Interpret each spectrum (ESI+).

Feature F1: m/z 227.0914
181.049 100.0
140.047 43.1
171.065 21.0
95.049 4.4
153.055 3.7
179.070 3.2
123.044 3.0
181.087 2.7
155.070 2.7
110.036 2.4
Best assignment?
Ion formula C11H15O5+; adduct and structure open. Class: Organooxygen compounds. Estimated probability 1.00. RT = 7.0 min.
Peak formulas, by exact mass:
- 181.049 C9H9O4+
- 171.065 C8H11O4+
- 140.047 C7H8O3+•
- 95.049 C6H7O+

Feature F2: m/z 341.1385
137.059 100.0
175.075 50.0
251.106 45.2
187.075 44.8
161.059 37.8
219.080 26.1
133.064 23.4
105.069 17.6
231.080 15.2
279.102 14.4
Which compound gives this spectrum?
Ion formula C20H21O5+; adduct and structure open. Estimated probability 1.00. RT = 7.3 min.
Peak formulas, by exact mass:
- 251.106 C17H15O2+
- 231.080 C17H11O+
- 219.080 C16H11O+
- 187.075 C12H11O2+
- 175.075 C11H11O2+
- 161.059 C10H9O2+
- 137.059 C8H9O2+
- 133.064 C9H9O+
- 105.069 C8H9+

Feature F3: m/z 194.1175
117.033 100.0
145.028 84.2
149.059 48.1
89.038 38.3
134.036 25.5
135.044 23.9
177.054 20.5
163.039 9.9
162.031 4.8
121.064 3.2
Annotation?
Ion formula C11H16NO2+; adduct and structure open. Estimated probability 0.99. RT = 7.3 min.
Peak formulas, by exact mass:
- 149.059 C9H9O2+
- 135.044 C8H7O2+
- 134.036 C8H6O2+•
- 117.033 C8H5O+
- 89.038 C7H5+

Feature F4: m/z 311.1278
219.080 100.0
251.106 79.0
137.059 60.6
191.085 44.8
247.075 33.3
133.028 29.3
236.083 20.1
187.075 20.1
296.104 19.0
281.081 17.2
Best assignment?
Ion formula C19H19O4+; adduct and structure open. Estimated probability 1.00. RT = 7.4 min.
Peak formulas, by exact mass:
- 296.104 C18H16O4+•
- 281.081 C17H13O4+
- 251.106 C17H15O2+
- 247.075 C17H11O2+
- 236.083 C16H12O2+•
- 219.080 C16H11O+
- 191.085 C15H11+
- 187.075 C12H11O2+
- 137.059 C8H9O2+
- 133.028 C8H5O2+

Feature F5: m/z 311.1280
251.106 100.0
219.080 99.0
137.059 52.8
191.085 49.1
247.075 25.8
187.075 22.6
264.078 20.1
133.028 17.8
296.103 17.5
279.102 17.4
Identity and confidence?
Ion formula C19H19O4+; adduct and structure open. Estimated probability 1.00. RT = 7.5 min.
Peak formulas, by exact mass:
- 296.103 C18H16O4+•
- 264.078 C17H12O3+•
- 251.106 C17H15O2+
- 247.075 C17H11O2+
- 219.080 C16H11O+
- 191.085 C15H11+
- 187.075 C12H11O2+
- 137.059 C8H9O2+
- 133.028 C8H5O2+

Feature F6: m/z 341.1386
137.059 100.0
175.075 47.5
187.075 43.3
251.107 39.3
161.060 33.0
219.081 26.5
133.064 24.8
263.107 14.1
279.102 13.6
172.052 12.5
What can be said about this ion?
Ion formula C20H21O5+; adduct and structure open. Estimated probability 1.00. RT = 7.5 min.
Peak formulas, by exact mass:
- 251.107 C17H15O2+
- 219.081 C16H11O+
- 187.075 C12H11O2+
- 175.075 C11H11O2+
- 172.052 C11H8O2+•
- 161.060 C10H9O2+
- 137.059 C8H9O2+
- 133.064 C9H9O+
Structure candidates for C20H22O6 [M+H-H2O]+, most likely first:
- Dehydrodiconiferyl alcohol, COc1cc(C2Oc3c(OC)cc(C=CCO)cc3C2CO)ccc1O (0.09)
- COc1cc(C2Oc3cc(C=CCO)cc(OC)c3C2CO)ccc1O (0.03)
- something else (0.88)

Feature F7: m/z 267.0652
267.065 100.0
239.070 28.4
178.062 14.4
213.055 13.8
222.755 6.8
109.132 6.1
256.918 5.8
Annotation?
Ion formula C16H11O4+; adduct and structure open. Estimated probability 0.99. RT = 7.5 min.
Peak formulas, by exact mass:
- 267.065 C16H11O4+ (precursor)
- 239.070 C15H11O3+
- 213.055 C13H9O3+

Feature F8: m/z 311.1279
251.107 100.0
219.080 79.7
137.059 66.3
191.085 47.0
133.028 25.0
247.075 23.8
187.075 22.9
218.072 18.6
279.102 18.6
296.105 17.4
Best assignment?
Ion formula C19H19O4+; adduct and structure open. Estimated probability 1.00. RT = 7.5 min.
Peak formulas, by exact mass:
- 251.107 C17H15O2+
- 247.075 C17H11O2+
- 219.080 C16H11O+
- 218.072 C16H10O+•
- 191.085 C15H11+
- 187.075 C12H11O2+
- 137.059 C8H9O2+
- 133.028 C8H5O2+

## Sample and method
Organism: Sorghum bicolor
Acquired on: Orbitrap Fusion
Strain: accession PI29
Method: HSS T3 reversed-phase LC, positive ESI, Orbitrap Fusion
Material: root
Project: Sorghum Root Metabolomics
Keywords: Sorghum, root, plant
MassIVE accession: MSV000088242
